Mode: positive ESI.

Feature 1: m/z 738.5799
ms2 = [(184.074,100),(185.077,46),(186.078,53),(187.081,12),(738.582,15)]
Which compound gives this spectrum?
No confident match or formula. Eluted at 18.0 min.

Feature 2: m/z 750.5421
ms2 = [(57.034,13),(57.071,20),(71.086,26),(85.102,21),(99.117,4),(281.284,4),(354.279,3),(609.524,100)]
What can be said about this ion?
The ion is C43H77NO7P+. (p = 0.96). Eluted at 18.0 min.
Assigned peaks: 609.524 C41H69O3+ (C2H8NO4P lost) | 99.117 C7H15+ | 85.102 C6H13+ | 71.086 C5H11+ | 57.071 C4H9+ | 57.034 C3H5O+

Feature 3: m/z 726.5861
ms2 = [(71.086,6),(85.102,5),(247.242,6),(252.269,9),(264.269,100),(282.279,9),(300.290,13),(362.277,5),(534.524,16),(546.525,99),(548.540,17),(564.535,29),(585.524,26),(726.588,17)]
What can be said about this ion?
Head-group and chain ions give hexosylceramide: HexCer 18:1;O2/18:1, C42H79NO8, [M+H]+. Eluted at 18.2 min.
Assigned peaks: 726.588 C42H80NO8+ (precursor) | 585.524 C39H69O3+ (C3H11NO5 lost) | 564.535 C36H70NO3+ (C6H10O5 lost) | 548.540 C36H70NO2+ (C6H10O6 lost) | 546.525 C36H68NO2+ (C6H12O6 lost) | 534.524 C35H68NO2+ (C7H12O6 lost) | 300.290 C18H38NO2+ | 282.279 C18H36NO+ | 264.269 C18H34N+ | 252.269 C17H34N+ | 247.242 C18H31+ | 85.102 C6H13+ | 71.086 C5H11+

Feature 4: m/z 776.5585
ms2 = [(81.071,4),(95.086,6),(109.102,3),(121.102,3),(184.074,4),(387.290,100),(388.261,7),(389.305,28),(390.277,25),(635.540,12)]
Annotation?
C45H79NO7P+; most likely C45H78NO7P as [M+H]+. No structure assigned. (p = 0.93). Eluted at 18.2 min.
Assigned peaks: 635.540 C43H71O3+ (C2H8NO4P lost) | 390.277 C20H41NO4P+ | 389.305 C25H41O3+ | 388.261 C20H39NO4P+ | 387.290 C25H39O3+ | 95.086 C7H11+ | 81.071 C6H9+

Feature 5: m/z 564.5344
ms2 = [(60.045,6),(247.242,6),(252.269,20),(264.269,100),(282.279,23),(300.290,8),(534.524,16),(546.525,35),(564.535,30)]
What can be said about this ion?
Head-group and chain ions give ceramide: Cer 18:1;O2/18:1, C36H69NO3, [M+H]+. Co-elutes with scan 3, which gives this ion as a fragment: possibly formed in the source. Eluted at 18.2 min.
Assigned peaks: 564.535 C36H70NO3+ (precursor) | 546.525 C36H68NO2+ (H2O lost) | 534.524 C35H68NO2+ (CH2O lost) | 300.290 C18H38NO2+ | 282.279 C18H36NO+ | 264.269 C18H34N+ | 252.269 C17H34N+ | 247.242 C18H31+ | 60.045 C2H6NO+

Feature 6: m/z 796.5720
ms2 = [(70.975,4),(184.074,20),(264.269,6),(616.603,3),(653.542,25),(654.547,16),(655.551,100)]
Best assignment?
No annotation. Eluted at 18.3 min.

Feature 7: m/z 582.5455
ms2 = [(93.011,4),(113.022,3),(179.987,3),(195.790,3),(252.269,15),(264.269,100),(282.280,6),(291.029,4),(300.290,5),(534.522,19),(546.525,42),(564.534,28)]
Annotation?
[M+H]+ of Cer 36:1;O3, C36H71NO4. (p = 0.94). Eluted at 18.3 min.
Assigned peaks: 564.534 C36H70NO3+ (H2O lost) | 546.525 C36H68NO2+ (2 H2O lost) | 300.290 C18H38NO2+ | 282.280 C18H36NO+ | 264.269 C18H34N+ | 252.269 C17H34N+

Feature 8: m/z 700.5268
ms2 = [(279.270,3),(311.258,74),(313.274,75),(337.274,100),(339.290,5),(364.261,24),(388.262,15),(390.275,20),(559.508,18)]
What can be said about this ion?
C39H75NO7P+; most likely C39H74NO7P as [M+H]+. No structure assigned. (p = 0.94). Eluted at 18.3 min.
Assigned peaks: 559.508 C37H67O3+ (C2H8NO4P lost) | 388.262 C20H39NO4P+ | 364.261 C18H39NO4P+ | 339.290 C21H39O3+ | 337.274 C21H37O3+ | 313.274 C19H37O3+ | 311.258 C19H35O3+

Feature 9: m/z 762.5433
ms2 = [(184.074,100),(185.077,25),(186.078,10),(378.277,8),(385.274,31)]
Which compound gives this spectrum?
Level 3: PC O-36:7 | C44H76NO7P | [M+H]+. Eluted at 18.3 min.
Assigned peaks: 385.274 C25H37O3+ | 378.277 C19H41NO4P+

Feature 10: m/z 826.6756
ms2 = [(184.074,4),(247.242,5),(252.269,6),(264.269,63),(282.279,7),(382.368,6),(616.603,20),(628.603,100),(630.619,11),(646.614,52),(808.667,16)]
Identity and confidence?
C48H92NO9+; most likely C48H91NO9 as [M+H]+. No structure assigned. (p = 0.94). Eluted at 18.3 min.
Assigned peaks: 808.667 C48H90NO8+ (H2O lost) | 646.614 C42H80NO3+ (C6H12O6 lost) | 630.619 C42H80NO2+ (C6H12O7 lost) | 628.603 C42H78NO2+ (C6H14O7 lost) | 616.603 C41H78NO2+ | 382.368 C24H48NO2+ | 282.279 C18H36NO+ | 264.269 C18H34N+ | 252.269 C17H34N+ | 247.242 C18H31+

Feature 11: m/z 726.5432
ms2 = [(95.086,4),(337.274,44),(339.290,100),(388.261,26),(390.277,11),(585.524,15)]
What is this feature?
C41H77NO7P+; most likely C41H76NO7P as [M+H]+. No structure assigned. Likely class: Glycerophospholipids. (p = 0.96). Eluted at 18.4 min.
Assigned peaks: 585.524 C39H69O3+ (C2H8NO4P lost) | 390.277 C20H41NO4P+ | 388.261 C20H39NO4P+ | 339.290 C21H39O3+ | 337.274 C21H37O3+ | 95.086 C7H11+

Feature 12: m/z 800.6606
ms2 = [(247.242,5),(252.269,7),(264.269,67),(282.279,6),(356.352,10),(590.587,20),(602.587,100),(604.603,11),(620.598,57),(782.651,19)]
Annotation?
C46H90NO9+; most likely C46H89NO9 as [M+H]+. No structure assigned. Likely class: Fatty Acyls. (p = 0.97). Eluted at 18.4 min.
Assigned peaks: 782.651 C46H88NO8+ (H2O lost) | 620.598 C40H78NO3+ (C6H12O6 lost) | 604.603 C40H78NO2+ (C6H12O7 lost) | 602.587 C40H76NO2+ (C6H14O7 lost) | 590.587 C39H76NO2+ | 356.352 C22H46NO2+ | 282.279 C18H36NO+ | 264.269 C18H34N+ | 252.269 C17H34N+ | 247.242 C18H31+

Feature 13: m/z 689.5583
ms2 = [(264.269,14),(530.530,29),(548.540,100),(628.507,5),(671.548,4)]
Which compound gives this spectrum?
C38H78N2O6P+; most likely C38H77N2O6P as [M+H]+. No structure assigned. Likely class: Organic phosphoric acids and derivatives. (p = 0.98). Eluted at 18.4 min.
Assigned peaks: 671.548 C38H76N2O5P+ (H2O lost) | 628.507 C36H71NO5P+ (C2H7NO lost) | 548.540 C36H70NO2+ (C2H8NO4P lost) | 530.530 C36H68NO+ (C2H10NO5P lost) | 264.269 C18H34N+

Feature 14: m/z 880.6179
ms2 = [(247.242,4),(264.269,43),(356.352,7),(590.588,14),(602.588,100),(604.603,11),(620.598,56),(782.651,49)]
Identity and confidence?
C46H90NO12S+; most likely C46H89NO12S as [M+H]+. No structure assigned. Likely class: Sphingolipids. (p = 0.93). Eluted at 18.4 min.
Assigned peaks: 782.651 C46H88NO8+ (H2O4S lost) | 620.598 C40H78NO3+ | 604.603 C40H78NO2+ | 602.588 C40H76NO2+ | 590.588 C39H76NO2+ | 356.352 C22H46NO2+ | 264.269 C18H34N+

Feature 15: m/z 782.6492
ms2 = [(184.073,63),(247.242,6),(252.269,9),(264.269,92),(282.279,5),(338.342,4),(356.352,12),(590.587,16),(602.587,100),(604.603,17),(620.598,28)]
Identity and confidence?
Level 3: HexCer 18:1;O2/22:1 | C46H87NO8 | [M+H]+. Co-elutes with scan 12, which gives this ion as a fragment: possibly formed in the source. Eluted at 18.4 min.
Assigned peaks: 620.598 C40H78NO3+ (C6H10O5 lost) | 604.603 C40H78NO2+ (C6H10O6 lost) | 602.587 C40H76NO2+ (C6H12O6 lost) | 590.587 C39H76NO2+ (C7H12O6 lost) | 356.352 C22H46NO2+ | 282.279 C18H36NO+ | 264.269 C18H34N+ | 252.269 C17H34N+ | 247.242 C18H31+

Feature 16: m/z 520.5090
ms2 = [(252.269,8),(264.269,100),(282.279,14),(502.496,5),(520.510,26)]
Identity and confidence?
The ion is C34H66NO2+. (p = 1.00). Eluted at 18.4 min.
Assigned peaks: 520.510 C34H66NO2+ (precursor) | 282.279 C18H36NO+ | 264.269 C18H34N+ | 252.269 C17H34N+

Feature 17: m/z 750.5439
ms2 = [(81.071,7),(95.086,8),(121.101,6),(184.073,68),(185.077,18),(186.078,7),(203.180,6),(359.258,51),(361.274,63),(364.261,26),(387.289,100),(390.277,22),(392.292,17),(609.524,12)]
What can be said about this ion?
The ion is C43H77NO7P+. Likely class: Glycerophospholipids. (p = 0.99). Eluted at 18.4 min.
Assigned peaks: 609.524 C41H69O3+ (C2H8NO4P lost) | 392.292 C20H43NO4P+ | 390.277 C20H41NO4P+ | 387.289 C25H39O3+ | 364.261 C18H39NO4P+ | 361.274 C23H37O3+ | 359.258 C23H35O3+ | 203.180 C15H23+ | 121.101 C9H13+ | 95.086 C7H11+ | 81.071 C6H9+

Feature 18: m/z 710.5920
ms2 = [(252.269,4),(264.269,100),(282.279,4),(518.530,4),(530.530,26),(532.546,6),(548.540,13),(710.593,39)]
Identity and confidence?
The ion is C42H80NO7+. (p = 1.00). Eluted at 18.4 min.
Assigned peaks: 710.593 C42H80NO7+ (precursor) | 548.540 C36H70NO2+ (C6H10O5 lost) | 532.546 C36H70NO+ (C6H10O6 lost) | 530.530 C36H68NO+ (C6H12O6 lost) | 282.279 C18H36NO+ | 264.269 C18H34N+

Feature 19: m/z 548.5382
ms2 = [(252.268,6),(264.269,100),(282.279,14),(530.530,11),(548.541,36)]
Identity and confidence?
The ion is C36H70NO2+. (p = 1.00). Eluted at 18.4 min.
Assigned peaks: 548.541 C36H70NO2+ (precursor) | 530.530 C36H68NO+ (H2O lost) | 282.279 C18H36NO+ | 264.269 C18H34N+ | 252.268 C17H34N+

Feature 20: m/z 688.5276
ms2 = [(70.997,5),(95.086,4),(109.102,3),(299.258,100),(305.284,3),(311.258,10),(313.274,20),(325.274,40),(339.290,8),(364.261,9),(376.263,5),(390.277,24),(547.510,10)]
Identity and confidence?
C38H75NO7P+; most likely C38H74NO7P as [M+H]+. No structure assigned. (p = 0.95). Eluted at 18.4 min.
Assigned peaks: 547.510 C36H67O3+ (C2H8NO4P lost) | 390.277 C20H41NO4P+ | 364.261 C18H39NO4P+ | 339.290 C21H39O3+ | 325.274 C20H37O3+ | 313.274 C19H37O3+ | 311.258 C19H35O3+ | 299.258 C18H35O3+

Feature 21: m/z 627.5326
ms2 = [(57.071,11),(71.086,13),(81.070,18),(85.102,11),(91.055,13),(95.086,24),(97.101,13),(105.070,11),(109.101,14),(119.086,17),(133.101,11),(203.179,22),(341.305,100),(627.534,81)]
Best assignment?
C41H71O4+; most likely C41H72O5 as [M+H-H2O]+. No structure assigned. (p = 0.93). Eluted at 18.5 min.
Assigned peaks: 627.534 C41H71O4+ (precursor) | 341.305 C21H41O3+ | 203.179 C15H23+ | 133.101 C10H13+ | 119.086 C9H11+ | 109.101 C8H13+ | 105.070 C8H9+ | 97.101 C7H13+ | 95.086 C7H11+ | 91.055 C7H7+ | 85.102 C6H13+ | 81.070 C6H9+ | 71.086 C5H11+ | 57.071 C4H9+

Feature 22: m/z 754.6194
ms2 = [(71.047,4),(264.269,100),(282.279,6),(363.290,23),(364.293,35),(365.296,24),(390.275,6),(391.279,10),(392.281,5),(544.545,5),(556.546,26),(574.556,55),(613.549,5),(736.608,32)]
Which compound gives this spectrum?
Fragments are those of a hexosylceramide. Mass fits HexCer 18:1;O2/20:1, C44H83NO8, as [M+H]+. Eluted at 18.5 min.
Assigned peaks: 736.608 C44H82NO7+ (H2O lost) | 574.556 C38H72NO2+ (C6H12O6 lost) | 556.546 C38H70NO+ (C6H14O7 lost) | 544.545 C37H70NO+ | 392.281 C23H38NO4+ | 363.290 C23H39O3+ | 282.279 C18H36NO+ | 264.269 C18H34N+

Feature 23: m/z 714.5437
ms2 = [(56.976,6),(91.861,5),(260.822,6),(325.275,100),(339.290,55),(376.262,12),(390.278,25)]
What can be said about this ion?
The ion is C40H77NO7P+. (p = 1.00). Eluted at 18.5 min.
Assigned peaks: 390.278 C20H41NO4P+ | 376.262 C19H39NO4P+ | 339.290 C21H39O3+ | 325.275 C20H37O3+

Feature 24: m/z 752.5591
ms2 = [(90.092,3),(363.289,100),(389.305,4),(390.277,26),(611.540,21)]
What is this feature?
C43H79NO7P+; most likely C43H78NO7P as [M+H]+. No structure assigned. (p = 0.93). Eluted at 18.6 min.
Assigned peaks: 611.540 C41H71O3+ (C2H8NO4P lost) | 390.277 C20H41NO4P+ | 389.305 C25H41O3+ | 363.289 C23H39O3+

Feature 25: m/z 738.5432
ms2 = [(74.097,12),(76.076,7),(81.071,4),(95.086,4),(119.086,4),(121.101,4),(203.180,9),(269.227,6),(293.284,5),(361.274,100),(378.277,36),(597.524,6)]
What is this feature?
C42H77NO7P+; most likely C42H76NO7P as [M+H]+. No structure assigned. (p = 0.93). Eluted at 18.6 min.
Assigned peaks: 597.524 C40H69O3+ (C2H8NO4P lost) | 378.277 C19H41NO4P+ | 361.274 C23H37O3+ | 293.284 C20H37O+ | 269.227 C20H29+ | 203.180 C15H23+ | 76.076 C3H10NO+ | 74.097 C4H12N+

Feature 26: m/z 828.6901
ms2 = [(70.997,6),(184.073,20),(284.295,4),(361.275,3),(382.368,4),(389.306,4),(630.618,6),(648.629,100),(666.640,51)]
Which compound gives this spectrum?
[M+H]+ of HexCer 42:1;O3, C48H93NO9. (p = 0.91). Eluted at 18.6 min.
Assigned peaks: 666.640 C42H84NO4+ (C6H10O5 lost) | 648.629 C42H82NO3+ (C6H12O6 lost) | 630.618 C42H80NO2+ (C6H14O7 lost) | 389.306 C25H41O3+ | 382.368 C24H48NO2+ | 284.295 C18H38NO+

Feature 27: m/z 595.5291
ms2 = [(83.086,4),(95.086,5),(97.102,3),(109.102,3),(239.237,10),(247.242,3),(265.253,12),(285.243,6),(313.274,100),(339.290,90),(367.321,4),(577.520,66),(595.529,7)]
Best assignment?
Best ion formula, uncertain: C37H71O5+. Eluted at 18.7 min.
Assigned peaks: 595.529 C37H71O5+ (precursor) | 577.520 C37H69O4+ (H2O lost) | 367.321 C23H43O3+ | 339.290 C21H39O3+ | 313.274 C19H37O3+ | 285.243 C17H33O3+ | 265.253 C18H33O+ | 239.237 C16H31O+ | 95.086 C7H11+ | 83.086 C6H11+

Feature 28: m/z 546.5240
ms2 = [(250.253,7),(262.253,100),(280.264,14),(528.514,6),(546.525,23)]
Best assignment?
The ion is C36H68NO2+. (p = 1.00). Eluted at 18.7 min.
Assigned peaks: 546.525 C36H68NO2+ (precursor) | 528.514 C36H66NO+ (H2O lost) | 280.264 C18H34NO+ | 262.253 C18H32N+ | 250.253 C17H32N+

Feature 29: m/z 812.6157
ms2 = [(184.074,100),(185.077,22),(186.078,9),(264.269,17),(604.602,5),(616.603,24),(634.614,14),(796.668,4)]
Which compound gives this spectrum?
Fragments are those of a phosphatidylcholine. Mass fits PC 38:3, C46H86NO8P, as [M+H]+. Only the total of carbons and double bonds is known. Eluted at 18.7 min.
Assigned peaks: 634.614 C41H80NO3+ (C5H7O5P lost) | 616.603 C41H78NO2+ (C5H9O6P lost) | 604.602 C40H78NO2+ | 264.269 C18H34N+

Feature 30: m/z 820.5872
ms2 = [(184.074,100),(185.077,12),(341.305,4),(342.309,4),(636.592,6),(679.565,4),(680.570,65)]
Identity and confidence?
Level 4: C47H83NO8P+. Eluted at 18.7 min.
Assigned peaks: 636.592 C40H78NO4+ (C7H5O4P lost) | 341.305 C21H41O3+

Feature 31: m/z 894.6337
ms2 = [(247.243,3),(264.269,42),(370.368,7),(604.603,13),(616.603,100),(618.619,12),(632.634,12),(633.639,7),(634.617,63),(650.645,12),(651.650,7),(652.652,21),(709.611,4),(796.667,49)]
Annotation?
C47H92NO12S+; most likely C47H91NO12S as [M+H]+. No structure assigned. Likely class: Sphingolipids. (p = 0.94). Eluted at 18.8 min.
Assigned peaks: 796.667 C47H90NO8+ (H2O4S lost) | 652.652 C46H84O+• | 651.650 C43H87OS+ | 650.645 C42H84NO3+ | 633.639 C43H85S+ | 632.634 C42H82NO2+ | 618.619 C41H80NO2+ | 616.603 C41H78NO2+ | 604.603 C40H78NO2+ | 370.368 C23H48NO2+ | 264.269 C18H34N+

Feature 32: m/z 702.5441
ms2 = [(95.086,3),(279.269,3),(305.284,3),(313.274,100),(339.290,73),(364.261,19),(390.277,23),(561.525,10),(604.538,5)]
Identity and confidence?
C39H77NO7P+; most likely C39H76NO7P as [M+H]+. No structure assigned. (p = 0.97). Eluted at 18.8 min.
Assigned peaks: 561.525 C37H69O3+ (C2H8NO4P lost) | 390.277 C20H41NO4P+ | 364.261 C18H39NO4P+ | 339.290 C21H39O3+ | 313.274 C19H37O3+

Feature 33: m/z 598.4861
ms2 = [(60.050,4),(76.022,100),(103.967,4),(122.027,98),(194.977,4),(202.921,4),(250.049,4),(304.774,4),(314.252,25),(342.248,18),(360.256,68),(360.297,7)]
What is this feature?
C35H68NO4S+; most likely C35H67NO4S as [M+H]+. No structure assigned. Likely class: Carboxylic acids and derivatives. (p = 0.96). Eluted at 18.8 min.
Chance of each structure for C35H67NO4S [M+H]+: 2-[di(hexadecanoyl)amino]-3-sulfanylpropanoic acid, CCCCCCCCCCCCCCCC(=O)N(C(=O)CCCCCCCCCCCCCCC)C(CS)C(=O)O 0.21 | 2-(hexadecanoylamino)-3-hexadecanoylsulfanylpropanoic acid, CCCCCCCCCCCCCCCC(=O)NC(CSC(=O)CCCCCCCCCCCCCCC)C(=O)O 0.09 | none of these 0.70
Assigned peaks: 360.256 C19H38NO3S+ | 314.252 C18H36NOS+ | 122.027 C3H8NO2S+ | 76.022 C2H6NS+

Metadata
Sample origin: Mus musculus
Acquired on: Q Exactive
Preparation in this study: Mouse whole brain chloroform lipid extract diluted 3x; reverse phase LC, Q Exactive, positive electrospray, MS/MS with inclusion list at several collision energies.
Extract: chloroform lipid extract, 3x diluted
Material: whole brain
Genotype: wild type
Title: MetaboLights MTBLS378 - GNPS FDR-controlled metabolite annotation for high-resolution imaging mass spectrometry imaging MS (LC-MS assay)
Keywords: GNPS Metabolomics MetaboLights
